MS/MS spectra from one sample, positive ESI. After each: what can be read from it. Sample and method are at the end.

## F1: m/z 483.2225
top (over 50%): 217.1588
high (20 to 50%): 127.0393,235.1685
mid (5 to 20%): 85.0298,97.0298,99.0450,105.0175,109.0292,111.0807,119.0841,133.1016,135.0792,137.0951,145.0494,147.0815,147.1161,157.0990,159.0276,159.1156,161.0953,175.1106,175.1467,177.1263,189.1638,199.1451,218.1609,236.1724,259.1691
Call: Ion C24H35O10+, likely [M+H]+ of C24H34O10; structure open. Class: Prenol lipids. Confidence 0.96. RT 5.0 min.
Assigned peaks: 105.0175 C3H5O4+; 109.0292 C6H5O2+; 111.0807 C7H11O+; 127.0393 C6H7O3+; 133.1016 C10H13+; 135.0792 C9H11O+; 137.0951 C9H13O+; 145.0494 C6H9O4+; 147.1161 C11H15+; 159.0276 C6H7O5+; 159.1156 C12H15+; 161.0953 C11H13O+; 175.1106 C12H15O+; 177.1263 C12H17O+; 189.1638 C14H21+; 217.1588 C15H21O+; 235.1685 C15H23O2+; 259.1691 C17H23O2+

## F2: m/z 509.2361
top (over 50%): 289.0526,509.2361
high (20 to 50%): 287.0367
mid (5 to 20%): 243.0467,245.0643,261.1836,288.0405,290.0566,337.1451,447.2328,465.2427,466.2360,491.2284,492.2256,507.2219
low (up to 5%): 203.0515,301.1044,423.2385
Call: Ion C24H38NaO10+, likely [M+Na]+ of C24H38O10; structure open. Confidence 0.95. RT 5.1 min.
Assigned peaks: 203.0515 C6H12NaO6+; 243.0467 C8H12NaO7+; 245.0643 C10H13O7+; 261.1836 C17H25O2+; 287.0367 C9H12NaO9+; 289.0526 C9H14NaO9+; 301.1044 C15H18NaO5+; 337.1451 C12H26NaO9+; 423.2385 C23H35O7+ (loss of CH3NaO3); 447.2328 C23H36NaO7+ (loss of CH2O3); 509.2361 C24H38NaO10+ (precursor)

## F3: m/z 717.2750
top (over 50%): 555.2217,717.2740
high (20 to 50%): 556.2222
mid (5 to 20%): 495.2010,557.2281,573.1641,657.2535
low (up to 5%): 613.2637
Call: Ion C34H46NaO15+, likely [M+Na]+ of C34H46O15; structure open. Confidence 0.95. RT 5.1 min.
Assigned peaks: 495.2010 C28H31O8+; 555.2217 C30H35O10+; 613.2637 C33H41O11+; 657.2535 C34H41O13+ (loss of H5NaO2); 717.2740 C34H46NaO15+ (precursor)
Candidates for C34H46O15 [M+Na]+, with the chance of each: Nomilin glucoside, CC(=O)OC1CC(=O)OC(C)(C)C2CC(=O)C3(C)C(CCC(C)(C(OC4OC(CO)C(O)C(O)C4O)c4ccoc4)C34OC4C(=O)O)C12C 23%; CC(=O)OC(CC(=O)O)C1(C)C(C(C)(C)OC2OC(CO)C(O)C(O)C2O)CC(=O)C2(C)C1CCC1(C)C(c3ccoc3)OC(=O)C3OC312 4%; none of these 73%

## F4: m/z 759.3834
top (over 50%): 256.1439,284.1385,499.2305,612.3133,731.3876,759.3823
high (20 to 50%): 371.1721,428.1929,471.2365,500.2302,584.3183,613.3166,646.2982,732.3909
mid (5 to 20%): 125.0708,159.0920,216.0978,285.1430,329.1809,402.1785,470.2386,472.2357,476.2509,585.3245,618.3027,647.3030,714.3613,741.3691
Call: Level 4: C36H51FN8O9 | [M+H]+. RT 5.2 min.
Assigned peaks: 125.0708 C6H9N2O+; 256.1439 C15H18N3O+; 284.1385 C16H18N3O2+; 402.1785 C16H25FN5O6+; 472.2357 C24H31FN5O4+; 618.3027 C29H41FN7O7+; 714.3613 C35H49FN7O8+ (loss of CH3NO); 731.3876 C35H52FN8O8+ (loss of CO); 741.3691 C36H50FN8O8+ (loss of H2O); 759.3823 C36H52FN8O9+ (precursor)

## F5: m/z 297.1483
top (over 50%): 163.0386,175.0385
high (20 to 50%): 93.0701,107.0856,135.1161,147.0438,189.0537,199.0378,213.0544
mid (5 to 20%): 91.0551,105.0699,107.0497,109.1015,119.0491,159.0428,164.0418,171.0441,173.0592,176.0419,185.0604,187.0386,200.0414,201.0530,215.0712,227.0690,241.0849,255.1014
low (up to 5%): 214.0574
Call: Composition C19H21O3+; not identified further. Class: Prenol lipids. Confidence 1.00. RT 5.2 min.
Assigned peaks: 93.0701 C7H9+; 105.0699 C8H9+; 107.0497 C7H7O+; 107.0856 C8H11+; 109.1015 C8H13+; 119.0491 C8H7O+; 135.1161 C10H15+; 147.0438 C9H7O2+; 159.0428 C10H7O2+; 163.0386 C9H7O3+; 171.0441 C11H7O2+; 173.0592 C11H9O2+; 175.0385 C10H7O3+; 187.0386 C11H7O3+; 189.0537 C11H9O3+; 199.0378 C12H7O3+ (loss of C7H14); 213.0544 C13H9O3+ (loss of C6H12); 227.0690 C14H11O3+ (loss of C5H10); 241.0849 C15H13O3+ (loss of C4H8); 255.1014 C16H15O3+ (loss of C3H6)

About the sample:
Source given for the study: food metagenome
MS platform: maXis
Study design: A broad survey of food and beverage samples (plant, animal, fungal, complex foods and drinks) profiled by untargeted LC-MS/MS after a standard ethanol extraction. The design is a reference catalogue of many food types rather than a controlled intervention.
Setting: solid material, frozen
Food category: food_source_plant
Material: Pomelo_peel
Extract: ethanol-water (19:1)
Method: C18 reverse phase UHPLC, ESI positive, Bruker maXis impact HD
Dataset: GFOP - Food - Beverage - Data set 1
